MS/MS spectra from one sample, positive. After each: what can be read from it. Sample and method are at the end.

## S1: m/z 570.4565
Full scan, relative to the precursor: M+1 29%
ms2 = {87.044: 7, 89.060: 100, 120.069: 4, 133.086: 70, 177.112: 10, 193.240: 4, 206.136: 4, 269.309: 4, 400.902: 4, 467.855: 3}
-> Ion C29H64NO9+, likely [M+NH4]+ of C29H60O9; structure open. Likely class: Organooxygen compounds. Retention 586 s. CE 30.
Peaks: 177.112: C8H17O4+; 133.086: C6H13O3+; 89.060: C4H9O2+; 87.044: C4H7O2+
Structure candidates for C29H60O9 [M+NH4]+, most likely first: CCCCCCCCCCCC(C)OCCOCCOCCOCCOCCOCCOCCOCCO (0.26); CCCCCCCCCCCCCOCCOCCOCCOCCOCCOCCOCCOCCO (0.14); CCCCCCCCCCC(CC)OCCOCCOCCOCCOCCOCCOCCOCCO (in silico) (0.04); CCCCCCC(CCCCCC)OCCOCCOCCOCCOCCOCCOCCOCCO (in silico) (0.03); other (0.53)

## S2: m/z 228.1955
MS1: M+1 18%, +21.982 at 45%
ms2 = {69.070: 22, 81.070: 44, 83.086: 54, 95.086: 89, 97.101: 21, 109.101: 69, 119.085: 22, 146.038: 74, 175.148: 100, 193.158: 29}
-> Composition C13H26NO2+; not identified further. Retention 582 s. CE 30.
Peaks: 193.158: C13H21O+ loss of H2O + NH3; 175.148: C13H19+ loss of 2 H2O + NH3; 119.085: C9H11+; 109.101: C8H13+; 97.101: C7H13+; 95.086: C7H11+; 83.086: C6H11+; 81.070: C6H9+; 69.070: C5H9+

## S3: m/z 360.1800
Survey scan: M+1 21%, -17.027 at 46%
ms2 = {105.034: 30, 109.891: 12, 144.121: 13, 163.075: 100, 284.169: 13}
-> Composition C20H26NO5+; not identified further. Retention 551 s. CE 30.
Peaks: 163.075: C10H11O2+; 105.034: C7H5O+
Structure candidates for C20H22O5 [M+NH4]+, most likely first: Di(propylene glycol) dibenzoate, CC(COCC(C)OC(=O)c1ccccc1)OC(=O)c1ccccc1 (0.37); 2-(2-benzoyloxypropoxy)propyl benzoate, CC(COC(=O)c1ccccc1)OCC(C)OC(=O)c1ccccc1 (0.05); 3-(2-benzoyloxypropoxy)propyl benzoate, CC(COCCCOC(=O)c1ccccc1)OC(=O)c1ccccc1 (0.03); other (0.55)

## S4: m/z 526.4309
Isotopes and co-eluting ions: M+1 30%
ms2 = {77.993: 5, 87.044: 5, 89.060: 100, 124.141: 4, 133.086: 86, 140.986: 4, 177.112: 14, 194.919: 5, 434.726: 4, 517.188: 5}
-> Ion C27H60NO8+, likely [M+NH4]+ of C27H56O8; structure open. Likely class: Organooxygen compounds. Retention 555 s. CE 30.
Peaks: 87.044: C4H7O2+
Structure candidates for C27H56O8 [M+NH4]+, most likely first: CCCCCCCCCCCCCOCCOCCOCCOCCOCCOCCOCCO (0.19); CCCCCCCCCCCC(C)OCCOCCOCCOCCOCCOCCOCCO (in silico) (0.10); other (0.71)

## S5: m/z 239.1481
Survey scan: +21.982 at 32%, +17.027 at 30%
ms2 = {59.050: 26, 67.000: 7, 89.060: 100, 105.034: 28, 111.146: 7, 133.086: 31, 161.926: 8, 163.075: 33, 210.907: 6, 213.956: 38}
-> Composition C10H23O6+; not identified further. Likely class: Organooxygen compounds. May be an in-source fragment. Retention 589 s. CE 30.
Peaks: 133.086: C6H13O3+; 105.034: C7H5O+; 89.060: C4H9O2+; 59.050: C3H7O+

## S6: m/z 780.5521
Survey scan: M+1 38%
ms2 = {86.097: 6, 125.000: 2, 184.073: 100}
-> Ion C44H79NO8P+, likely [M+H]+ of C44H78NO8P; structure open. Likely class: Glycerophospholipids. Retention 581 s. CE 30.
Peaks: 184.073: C5H15NO4P+; 86.097: C5H12N+

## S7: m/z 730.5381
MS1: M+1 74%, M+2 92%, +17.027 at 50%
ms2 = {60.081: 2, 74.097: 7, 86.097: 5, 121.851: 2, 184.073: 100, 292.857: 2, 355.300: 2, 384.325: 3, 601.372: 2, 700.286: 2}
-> PC 32:2, C40H76NO8P, [M+H]+; phosphatidylcholine by its class-specific fragments. Retention 581 s. CE 30.
Peaks: 184.073: C5H15NO4P+; 86.097: C5H12N+; 74.097: C4H12N+

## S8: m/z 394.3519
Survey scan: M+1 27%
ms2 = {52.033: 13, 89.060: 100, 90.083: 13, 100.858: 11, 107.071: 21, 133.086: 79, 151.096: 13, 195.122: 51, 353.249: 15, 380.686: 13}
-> Ion C21H48NO5+, likely [M+NH4]+ of C21H44O5; structure open. Likely class: Organooxygen compounds. Retention 584 s. CE 30.
Peaks: 195.122: C8H19O5+; 151.096: C6H15O4+; 107.071: C4H11O3+
Structure candidates for C21H44O5 [M+NH4]+, most likely first: 2-[2-[2-(2-tridecoxyethoxy)ethoxy]ethoxy]ethanol, CCCCCCCCCCCCCOCCOCCOCCOCCO (0.09); 2-[2-[2-(2-tridecan-7-yloxyethoxy)ethoxy]ethoxy]ethanol, CCCCCCC(CCCCCC)OCCOCCOCCOCCO (0.06); CCCCCCCCCCCC(C)OCCOCCOCCOCCO (in silico) (0.04); other (0.81)

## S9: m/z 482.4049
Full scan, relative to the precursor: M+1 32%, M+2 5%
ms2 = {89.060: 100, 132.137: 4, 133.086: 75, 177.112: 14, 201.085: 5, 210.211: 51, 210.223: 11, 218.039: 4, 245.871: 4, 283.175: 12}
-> Ion C25H56NO7+, likely [M+NH4]+ of C25H52O7; structure open. Likely class: Organooxygen compounds. Retention 566 s. CE 30.
Peaks: 283.175: C12H27O7+
Structure candidates for C25H52O7 [M+NH4]+, most likely first: CCCCCCCCCCCCCOCCOCCOCCOCCOCCOCCO (0.50); other (0.50)

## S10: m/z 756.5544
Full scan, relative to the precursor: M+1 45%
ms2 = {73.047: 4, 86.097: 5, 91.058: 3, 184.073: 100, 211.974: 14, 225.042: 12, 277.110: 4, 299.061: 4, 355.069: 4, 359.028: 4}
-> [M+H]+ of PC 34:3, C42H78NO8P (rule-based lipid annotation). Retention 587 s. CE 30.
Peaks: 225.042: C13H7NO3+•; 184.073: C5H15NO4P+; 86.097: C5H12N+

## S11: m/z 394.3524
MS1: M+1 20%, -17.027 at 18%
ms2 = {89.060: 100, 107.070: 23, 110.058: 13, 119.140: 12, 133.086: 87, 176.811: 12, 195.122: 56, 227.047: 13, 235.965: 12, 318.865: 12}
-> Ion C21H48NO5+, likely [M+NH4]+ of C21H44O5; structure open. Likely class: Organooxygen compounds. Retention 574 s. CE 30.
Peaks: 195.122: C8H19O5+; 107.070: C4H11O3+
Structure candidates for C21H44O5 [M+NH4]+, most likely first: 2-[2-[2-(2-tridecoxyethoxy)ethoxy]ethoxy]ethanol, CCCCCCCCCCCCCOCCOCCOCCOCCO (0.09); 2-[2-[2-(2-tridecan-7-yloxyethoxy)ethoxy]ethoxy]ethanol, CCCCCCC(CCCCCC)OCCOCCOCCOCCO (0.06); CCCCCCCCCCCC(C)OCCOCCOCCOCCO (in silico) (0.04); other (0.81)

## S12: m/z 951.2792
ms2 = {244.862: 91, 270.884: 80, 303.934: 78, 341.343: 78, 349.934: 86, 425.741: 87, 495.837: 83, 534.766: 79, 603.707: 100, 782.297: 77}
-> No confident match or formula. Retention 585 s. CE 30.

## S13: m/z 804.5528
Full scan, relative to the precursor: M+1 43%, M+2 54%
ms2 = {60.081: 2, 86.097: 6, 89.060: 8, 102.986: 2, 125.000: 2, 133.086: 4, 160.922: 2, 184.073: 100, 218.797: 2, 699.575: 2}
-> Level 3: PC 38:7 | C46H78NO8P | [M+H]+. Retention 555 s. CE 30.
Peaks: 184.073: C5H15NO4P+; 86.097: C5H12N+

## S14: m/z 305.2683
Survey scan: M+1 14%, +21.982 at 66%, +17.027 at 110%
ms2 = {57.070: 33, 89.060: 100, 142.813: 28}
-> Composition C17H37O4+; not identified further. Likely class: Organooxygen compounds. Retention 554 s. CE 30.
Peaks: 57.070: C4H9+
Structure candidates for C17H36O4 [M+H]+, most likely first: 2-[2-(2-undecoxyethoxy)ethoxy]ethanol, CCCCCCCCCCCOCCOCCOCCO (0.26); 2-[2-[2-(9-methyldecoxy)ethoxy]ethoxy]ethanol, CC(C)CCCCCCCCOCCOCCOCCO (0.08); 2-[2-[2-(8-methyldecoxy)ethoxy]ethoxy]ethanol, CCC(C)CCCCCCCOCCOCCOCCO (0.08); other (0.58)

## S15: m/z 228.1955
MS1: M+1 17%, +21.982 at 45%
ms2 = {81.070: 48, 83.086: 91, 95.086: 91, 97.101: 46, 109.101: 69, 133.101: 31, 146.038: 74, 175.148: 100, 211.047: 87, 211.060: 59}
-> Composition C13H26NO2+; not identified further. Retention 561 s. CE 30.
Peaks: 175.148: C13H19+ loss of 2 H2O + NH3; 133.101: C10H13+ loss of C3H13NO2; 109.101: C8H13+; 97.101: C7H13+; 95.086: C7H11+; 83.086: C6H11+; 81.070: C6H9+

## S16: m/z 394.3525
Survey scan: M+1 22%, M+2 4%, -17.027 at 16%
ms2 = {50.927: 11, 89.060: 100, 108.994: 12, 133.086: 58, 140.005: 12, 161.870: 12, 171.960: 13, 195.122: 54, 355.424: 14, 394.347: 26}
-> Ion C21H48NO5+, likely [M+NH4]+ of C21H44O5; structure open. Likely class: Organooxygen compounds. Retention 553 s. CE 30.
Peaks: 195.122: C8H19O5+
Structure candidates for C21H44O5 [M+NH4]+, most likely first: 2-[2-[2-(2-tridecoxyethoxy)ethoxy]ethoxy]ethanol, CCCCCCCCCCCCCOCCOCCOCCOCCO (0.09); 2-[2-[2-(2-tridecan-7-yloxyethoxy)ethoxy]ethoxy]ethanol, CCCCCCC(CCCCCC)OCCOCCOCCOCCO (0.06); CCCCCCCCCCCC(C)OCCOCCOCCOCCO (in silico) (0.04); other (0.81)

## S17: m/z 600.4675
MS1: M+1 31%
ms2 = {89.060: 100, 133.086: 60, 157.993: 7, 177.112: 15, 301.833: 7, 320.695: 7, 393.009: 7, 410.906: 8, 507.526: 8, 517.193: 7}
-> [M+NH4]+ of C30H62O10: Polidocanol, CCCCCCCCCCCCOCCOCCOCCOCCOCCOCCOCCOCCOCCO, or an isomer much like it. Likely class: Organooxygen compounds. Retention 559 s. CE 30.
Peaks: 177.112: C8H17O4+; 157.993: CH4NO8+; 133.086: C6H13O3+; 89.060: C4H9O2+
Structure candidates for C30H62O10 [M+NH4]+, most likely first: Polidocanol, CCCCCCCCCCCCOCCOCCOCCOCCOCCOCCOCCOCCOCCO (0.42); other (0.58)

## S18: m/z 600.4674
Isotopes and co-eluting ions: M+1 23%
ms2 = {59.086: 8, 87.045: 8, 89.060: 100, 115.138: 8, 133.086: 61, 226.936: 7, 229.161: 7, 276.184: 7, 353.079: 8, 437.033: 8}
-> [M+NH4]+ of C30H62O10: Polidocanol, CCCCCCCCCCCCOCCOCCOCCOCCOCCOCCOCCOCCOCCO, or an isomer much like it. Likely class: Organooxygen compounds. Retention 569 s. CE 30.
Peaks: 133.086: C6H13O3+; 89.060: C4H9O2+; 87.045: C4H7O2+; 59.086: C4H11+
Structure candidates for C30H62O10 [M+NH4]+, most likely first: Polidocanol, CCCCCCCCCCCCOCCOCCOCCOCCOCCOCCOCCOCCOCCO (0.42); other (0.58)

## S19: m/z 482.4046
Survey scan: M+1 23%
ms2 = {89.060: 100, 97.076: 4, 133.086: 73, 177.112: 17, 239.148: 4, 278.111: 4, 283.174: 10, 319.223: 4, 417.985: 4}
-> Ion C25H56NO7+, likely [M+NH4]+ of C25H52O7; structure open. Likely class: Organooxygen compounds. Retention 586 s. CE 30.
Peaks: 239.148: C10H23O6+
Structure candidates for C25H52O7 [M+NH4]+, most likely first: CCCCCCCCCCCCCOCCOCCOCCOCCOCCOCCO (0.28); CCCCCCCCCCCC(C)OCCOCCOCCOCCOCCOCCO (in silico) (0.06); other (0.66)

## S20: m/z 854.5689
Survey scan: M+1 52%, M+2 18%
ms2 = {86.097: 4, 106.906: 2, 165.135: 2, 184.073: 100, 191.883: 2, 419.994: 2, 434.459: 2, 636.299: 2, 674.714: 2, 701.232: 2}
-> PC 42:10, C50H80NO8P, [M+H]+; phosphatidylcholine by its class-specific fragments. Retention 557 s. CE 30.
Peaks: 184.073: C5H15NO4P+

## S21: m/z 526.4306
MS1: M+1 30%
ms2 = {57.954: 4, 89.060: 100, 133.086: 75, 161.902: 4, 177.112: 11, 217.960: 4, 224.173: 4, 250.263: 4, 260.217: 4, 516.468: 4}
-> Ion C27H60NO8+, likely [M+NH4]+ of C27H56O8; structure open. Likely class: Organooxygen compounds. Retention 575 s. CE 30.
Structure candidates for C27H56O8 [M+NH4]+, most likely first: CCCCCCCCCCCCCOCCOCCOCCOCCOCCOCCOCCO (0.19); CCCCCCCCCCCC(C)OCCOCCOCCOCCOCCOCCOCCO (in silico) (0.10); other (0.71)

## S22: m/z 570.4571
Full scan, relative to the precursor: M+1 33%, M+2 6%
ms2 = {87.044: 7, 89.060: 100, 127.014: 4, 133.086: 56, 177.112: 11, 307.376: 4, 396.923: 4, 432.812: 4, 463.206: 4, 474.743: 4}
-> Ion C29H64NO9+, likely [M+NH4]+ of C29H60O9; structure open. Likely class: Organooxygen compounds. Retention 544 s. CE 30.
Peaks: 177.112: C8H17O4+; 133.086: C6H13O3+; 89.060: C4H9O2+; 87.044: C4H7O2+
Structure candidates for C29H60O9 [M+NH4]+, most likely first: CCCCCCCCCCCC(C)OCCOCCOCCOCCOCCOCCOCCOCCO (0.26); CCCCCCCCCCCCCOCCOCCOCCOCCOCCOCCOCCOCCO (0.14); CCCCCCCCCCC(CC)OCCOCCOCCOCCOCCOCCOCCOCCO (in silico) (0.04); CCCCCCC(CCCCCC)OCCOCCOCCOCCOCCOCCOCCOCCO (in silico) (0.03); other (0.53)

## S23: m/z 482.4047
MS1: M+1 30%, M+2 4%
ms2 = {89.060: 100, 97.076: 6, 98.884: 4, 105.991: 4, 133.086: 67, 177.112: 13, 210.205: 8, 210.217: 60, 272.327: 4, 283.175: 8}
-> Ion C25H56NO7+, likely [M+NH4]+ of C25H52O7; structure open. Likely class: Organooxygen compounds. Retention 555 s. CE 30.
Peaks: 283.175: C12H27O7+
Structure candidates for C25H52O7 [M+NH4]+, most likely first: CCCCCCCCCCCCCOCCOCCOCCOCCOCCOCCO (0.50); other (0.50)

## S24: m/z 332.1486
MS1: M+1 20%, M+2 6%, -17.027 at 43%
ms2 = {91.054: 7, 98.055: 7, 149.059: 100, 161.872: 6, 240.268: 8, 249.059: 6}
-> Composition C18H22NO5+; not identified further. Retention 552 s. CE 30.
Peaks: 149.059: C9H9O2+; 91.054: C7H7+

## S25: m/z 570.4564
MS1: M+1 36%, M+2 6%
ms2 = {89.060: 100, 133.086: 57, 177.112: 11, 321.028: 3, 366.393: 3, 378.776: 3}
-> Ion C29H64NO9+, likely [M+NH4]+ of C29H60O9; structure open. Likely class: Organooxygen compounds. Retention 576 s. CE 30.
Peaks: 177.112: C8H17O4+; 133.086: C6H13O3+; 89.060: C4H9O2+
Structure candidates for C29H60O9 [M+NH4]+, most likely first: CCCCCCCCCCCC(C)OCCOCCOCCOCCOCCOCCOCCOCCO (0.26); CCCCCCCCCCCCCOCCOCCOCCOCCOCCOCCOCCOCCO (0.14); CCCCCCCCCCC(CC)OCCOCCOCCOCCOCCOCCOCCOCCO (in silico) (0.04); CCCCCCC(CCCCCC)OCCOCCOCCOCCOCCOCCOCCOCCO (in silico) (0.03); other (0.53)

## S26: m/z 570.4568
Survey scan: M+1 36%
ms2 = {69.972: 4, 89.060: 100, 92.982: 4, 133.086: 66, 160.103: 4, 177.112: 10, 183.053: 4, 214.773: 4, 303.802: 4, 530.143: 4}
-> Ion C29H64NO9+, likely [M+NH4]+ of C29H60O9; structure open. Likely class: Organooxygen compounds. Retention 555 s. CE 30.
Peaks: 177.112: C8H17O4+; 133.086: C6H13O3+; 89.060: C4H9O2+
Structure candidates for C29H60O9 [M+NH4]+, most likely first: CCCCCCCCCCCC(C)OCCOCCOCCOCCOCCOCCOCCOCCO (0.26); CCCCCCCCCCCCCOCCOCCOCCOCCOCCOCCOCCOCCO (0.14); CCCCCCCCCCC(CC)OCCOCCOCCOCCOCCOCCOCCOCCO (in silico) (0.04); CCCCCCC(CCCCCC)OCCOCCOCCOCCOCCOCCOCCOCCO (in silico) (0.03); other (0.53)

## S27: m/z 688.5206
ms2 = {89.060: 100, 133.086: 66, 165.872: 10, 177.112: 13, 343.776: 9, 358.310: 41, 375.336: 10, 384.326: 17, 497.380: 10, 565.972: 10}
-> Composition C34H74NO12+; not identified further. Likely class: Organooxygen compounds. Retention 565 s. CE 30.
Peaks: 358.310: C24H40NO+; 177.112: C8H17O4+; 133.086: C6H13O3+; 89.060: C4H9O2+

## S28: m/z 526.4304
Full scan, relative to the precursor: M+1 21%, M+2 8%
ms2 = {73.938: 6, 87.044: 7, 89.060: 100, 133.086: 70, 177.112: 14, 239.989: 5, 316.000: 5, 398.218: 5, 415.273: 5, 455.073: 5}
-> Ion C27H60NO8+, likely [M+NH4]+ of C27H56O8; structure open. Likely class: Organooxygen compounds. Retention 586 s. CE 30.
Peaks: 87.044: C4H7O2+
Structure candidates for C27H56O8 [M+NH4]+, most likely first: CCCCCCCCCCCCCOCCOCCOCCOCCOCCOCCOCCO (0.19); CCCCCCCCCCCC(C)OCCOCCOCCOCCOCCOCCOCCO (in silico) (0.10); other (0.71)

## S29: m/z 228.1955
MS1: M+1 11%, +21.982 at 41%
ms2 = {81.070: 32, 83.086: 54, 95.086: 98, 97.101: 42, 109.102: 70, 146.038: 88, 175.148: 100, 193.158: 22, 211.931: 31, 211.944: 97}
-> Composition C13H26NO2+; not identified further. Retention 571 s. CE 30.
Peaks: 193.158: C13H21O+ loss of H2O + NH3; 175.148: C13H19+ loss of 2 H2O + NH3; 109.102: C8H13+; 97.101: C7H13+; 95.086: C7H11+; 83.086: C6H11+; 81.070: C6H9+
Structure candidates, most likely first: decyl prop-2-ynoate, C#CC(=O)OCCCCCCCCCC as [M+NH4]+ (0.16); 1-(heptan-2-ylamino)cyclopentane-1-carboxylic acid, CCCCCC(C)NC1(C(=O)O)CCCC1 as [M+H]+ (0.05); [(5Z,9Z)-undeca-5,9-dienyl] acetate, CC=CCCC=CCCCCOC(C)=O as [M+NH4]+ (0.04); other (0.75)

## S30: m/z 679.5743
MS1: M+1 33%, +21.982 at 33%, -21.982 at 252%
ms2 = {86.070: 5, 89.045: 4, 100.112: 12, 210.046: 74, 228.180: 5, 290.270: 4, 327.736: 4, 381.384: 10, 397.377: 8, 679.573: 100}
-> Unknown. Retention 578 s. CE 30.

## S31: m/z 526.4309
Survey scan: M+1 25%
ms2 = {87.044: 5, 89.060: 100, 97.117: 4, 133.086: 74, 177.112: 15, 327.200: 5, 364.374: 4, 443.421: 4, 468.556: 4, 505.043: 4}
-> Ion C27H60NO8+, likely [M+NH4]+ of C27H56O8; structure open. Likely class: Organooxygen compounds. Retention 565 s. CE 30.
Peaks: 87.044: C4H7O2+
Structure candidates for C27H56O8 [M+NH4]+, most likely first: CCCCCCCCCCCCCOCCOCCOCCOCCOCCOCCOCCO (0.19); CCCCCCCCCCCC(C)OCCOCCOCCOCCOCCOCCOCCO (in silico) (0.10); other (0.71)

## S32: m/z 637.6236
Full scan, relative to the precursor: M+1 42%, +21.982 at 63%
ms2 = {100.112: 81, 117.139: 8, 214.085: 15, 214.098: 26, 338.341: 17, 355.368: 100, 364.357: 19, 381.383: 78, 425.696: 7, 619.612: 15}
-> Ion C40H81N2O3+, likely [M+H]+ of C40H80N2O3; structure open. Likely class: Fatty Acyls. Retention 550 s. CE 30.
Peaks: 364.357: C24H46NO+; 355.368: C22H47N2O+; 117.139: C6H17N2+; 100.112: C6H14N+

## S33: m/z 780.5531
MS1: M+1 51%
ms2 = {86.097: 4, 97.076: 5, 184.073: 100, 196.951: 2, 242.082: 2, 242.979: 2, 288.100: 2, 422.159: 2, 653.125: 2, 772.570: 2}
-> Fragments are those of a phosphatidylcholine. Mass fits PC 36:5, C44H78NO8P, as [M+H]+. Retention 570 s. CE 30.
Peaks: 184.073: C5H15NO4P+; 86.097: C5H12N+

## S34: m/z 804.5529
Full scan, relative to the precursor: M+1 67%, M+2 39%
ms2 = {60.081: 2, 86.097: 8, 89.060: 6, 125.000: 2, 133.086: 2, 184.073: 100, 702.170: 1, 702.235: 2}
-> Lipid: PC 38:7 (C46H78NO8P, [M+H]+). Sum composition; the individual chains are not resolved. Retention 576 s. CE 30.
Peaks: 184.073: C5H15NO4P+; 86.097: C5H12N+

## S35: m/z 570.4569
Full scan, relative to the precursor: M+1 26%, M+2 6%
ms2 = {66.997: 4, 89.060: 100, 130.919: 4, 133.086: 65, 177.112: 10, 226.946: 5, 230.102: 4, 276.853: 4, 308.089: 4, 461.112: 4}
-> Ion C29H64NO9+, likely [M+NH4]+ of C29H60O9; structure open. Likely class: Organooxygen compounds. Retention 566 s. CE 30.
Peaks: 177.112: C8H17O4+; 133.086: C6H13O3+; 89.060: C4H9O2+
Structure candidates for C29H60O9 [M+NH4]+, most likely first: CCCCCCCCCCCC(C)OCCOCCOCCOCCOCCOCCOCCOCCO (0.26); CCCCCCCCCCCCCOCCOCCOCCOCCOCCOCCOCCOCCO (0.14); CCCCCCCCCCC(CC)OCCOCCOCCOCCOCCOCCOCCOCCO (in silico) (0.04); CCCCCCC(CCCCCC)OCCOCCOCCOCCOCCOCCOCCOCCO (in silico) (0.03); other (0.53)

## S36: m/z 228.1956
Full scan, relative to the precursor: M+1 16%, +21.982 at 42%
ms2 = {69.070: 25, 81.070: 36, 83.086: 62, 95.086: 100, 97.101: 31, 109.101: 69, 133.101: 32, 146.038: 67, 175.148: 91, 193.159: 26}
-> Composition C13H26NO2+; not identified further. Retention 550 s. CE 30.
Peaks: 193.159: C13H21O+ loss of H2O + NH3; 175.148: C13H19+ loss of 2 H2O + NH3; 133.101: C10H13+ loss of C3H13NO2; 109.101: C8H13+; 97.101: C7H13+; 95.086: C7H11+; 83.086: C6H11+; 81.070: C6H9+; 69.070: C5H9+

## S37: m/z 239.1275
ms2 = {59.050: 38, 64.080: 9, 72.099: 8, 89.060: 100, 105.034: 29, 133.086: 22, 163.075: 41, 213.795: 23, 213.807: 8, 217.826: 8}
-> Ion C13H19O4+, likely [M+H]+ of C13H18O4; structure open. Likely class: Benzene and substituted derivatives. Retention 555 s. CE 30.
Peaks: 163.075: C10H11O2+ loss of C3H8O2; 133.086: C6H13O3+; 105.034: C7H5O+; 89.060: C4H9O2+; 59.050: C3H7O+

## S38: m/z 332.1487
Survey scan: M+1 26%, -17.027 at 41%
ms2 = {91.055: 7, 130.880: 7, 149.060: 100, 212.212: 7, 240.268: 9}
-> Composition C18H22NO5+; not identified further. Retention 562 s. CE 30.
Peaks: 149.060: C9H9O2+; 91.055: C7H7+

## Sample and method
Instrument: Thermo Q Exactive HF-X Orbitrap
Method: reversed phase C30, polarity switching
Run type: pooled QC
Sample metadata: chromatography: Reversed phase; Thermo Accucore C30 (150 x 2.1 mm, 2.6 µm); sample source: Plasma VLDL Fraction; material: Blood (plasma); sec fraction: QC Pool
Dataset: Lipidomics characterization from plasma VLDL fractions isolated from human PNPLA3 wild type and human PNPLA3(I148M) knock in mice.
